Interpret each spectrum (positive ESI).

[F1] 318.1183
m/z 85.0285, 11 (C4H5O2+); 95.0492, 11 (C6H7O+); 97.0285, 4; 121.0284, 8 (C7H5O2+); 127.0390, 3; 139.0390, 100 (C7H7O3+); 140.0423, 9; 145.0495, 4 (C6H9O4+)
The ion is C13H20NO8+. Class: Organooxygen compounds. RT 0.8 min.

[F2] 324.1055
m/z 80.0502, 1; 83.0862, 2 (C6H11+); 85.0294, 4 (C4H5O2+); 110.0723, 1; 129.0912, 9 (C7H13O2+); 136.0408, 1; 147.1030, 1; 163.0752, 1; 164.0343, 35 (C8H6NO3+); 238.0061, 1; 324.1051, 100 (C13H19NNaO7+ precursor)
The ion is C13H19NNaO7+. Another ion of the same compound would help confirm this. RT 1.7 min.

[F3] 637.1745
m/z 81.9277, 5; 98.9294, 5; 114.9995, 5 (C2H4NaO4+); 140.0703, 6; 192.0412, 8 (C10H8O4+•); 193.0490, 8 (C10H9O4+); 261.7522, 5; 475.1212, 54 (C21H24NaO11+); 476.1345, 22; 625.2975, 5; 637.1735, 100 (C27H34NaO16+ precursor)
C27H34NaO16+; most likely C27H34O16 as [M+Na]+. No structure assigned. RT 1.8 min.

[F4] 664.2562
m/z 140.0699, 16 (C7H10NO2+); 203.0543, 4 (C8H11O6+); 215.0706, 7 (C13H11O3+); 232.0741, 15 (C14H11NNaO+); 274.1068, 7 (C15H16NO4+); 276.1248, 21 (C15H18NO4+); 286.7339, 5; 326.7296, 4; 395.1345, 7 (C19H23O9+); 454.1752, 17; 505.2873, 18; 518.0356, 5; 664.2563, 100 (C30H43NNaO14+ precursor)
The ion is C30H43NNaO14+. Another ion of the same compound would help confirm this. RT 2.3 min.

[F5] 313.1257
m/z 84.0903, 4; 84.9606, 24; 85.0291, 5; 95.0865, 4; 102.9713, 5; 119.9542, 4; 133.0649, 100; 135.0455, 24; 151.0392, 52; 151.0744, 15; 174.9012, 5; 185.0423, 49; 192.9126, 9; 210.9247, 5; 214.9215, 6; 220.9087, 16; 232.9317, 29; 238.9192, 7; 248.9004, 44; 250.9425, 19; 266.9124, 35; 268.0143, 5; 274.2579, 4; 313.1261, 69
Unknown. RT 2.5 min.

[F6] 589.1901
m/z 140.0698, 2; 205.0493, 7 (C11H9O4+); 231.9380, 2; 250.0847, 3 (C13H14O5+•); 251.0919, 3 (C13H15O5+); 326.7812, 2; 361.0938, 4 (C18H17O8+); 494.2613, 2; 589.1886, 100 (C27H34NaO13+ precursor)
C27H34NaO13+; most likely C27H34O13 as [M+Na]+. No structure assigned. RT 2.5 min.
Chance of each structure for C27H34O13 [M+Na]+: COc1cc(C=CC(=O)OCC2OC(Oc3c(OC)cc(CC(O)CO)cc3OC)C(O)C(O)C2O)ccc1O (in silico) 0.14; something else 0.86

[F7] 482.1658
m/z 81.0341, 5 (C5H5O+); 85.0292, 12 (C4H5O2+); 90.0176, 3; 97.0290, 5 (C5H5O2+); 109.0297, 13; 127.0404, 5; 135.0441, 100 (C8H7O2+); 136.0487, 5; 140.0694, 4; 141.8947, 3; 145.0512, 3; 149.0245, 4; 149.0608, 6; 150.0648, 6; 153.0568, 16 (C11H7N+•); 153.0925, 4; 177.0561, 4; 181.0867, 3; 209.0838, 17 (C14H11NO+•); 210.0871, 5; 279.0859, 27 (C14H15O6+); 280.0914, 4; 297.0995, 6; 321.1356, 5; 321.1744, 4; 344.2927, 3; 392.1350, 3
C22H28NO11+; most likely C22H24O11 as [M+NH4]+. No structure assigned. Class: Tannins. RT 2.5 min.
Chance of each structure for C22H24O11 [M+NH4]+: COc1ccc(C(=O)OCC2OC(Oc3ccc(C(=O)O)cc3OC)C(O)C(O)C2O)cc1 (in silico) 0.09; COc1cc(C(=O)O)ccc1OC1OC(COC(=O)c2ccc(O)c(C)c2)C(O)C(O)C1O (in silico) 0.03; something else 0.88

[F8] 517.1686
m/z 140.0701, 1; 177.0552, 1 (C10H9O3+); 194.0462, 1; 205.0469, 8 (C9H10NaO4+); 206.0523, 1; 250.0808, 9 (C11H15NaO5+•); 251.0884, 10 (C11H16NaO5+); 252.0960, 2; 289.0676, 4 (C13H14NaO6+); 290.0761, 1; 309.2315, 1; 405.0905, 1; 413.1267, 1; 517.1676, 100 (C24H30NaO11+ precursor)
C24H30NaO11+; most likely C24H30O11 as [M+Na]+. No structure assigned. RT 2.5 min.

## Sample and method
Source: Zea mays
Instrument: Q-Exactive
Preparation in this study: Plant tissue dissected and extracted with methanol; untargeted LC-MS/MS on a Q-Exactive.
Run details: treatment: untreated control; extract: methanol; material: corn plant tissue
Title: Corn-Bacillus Interaction V
MassIVE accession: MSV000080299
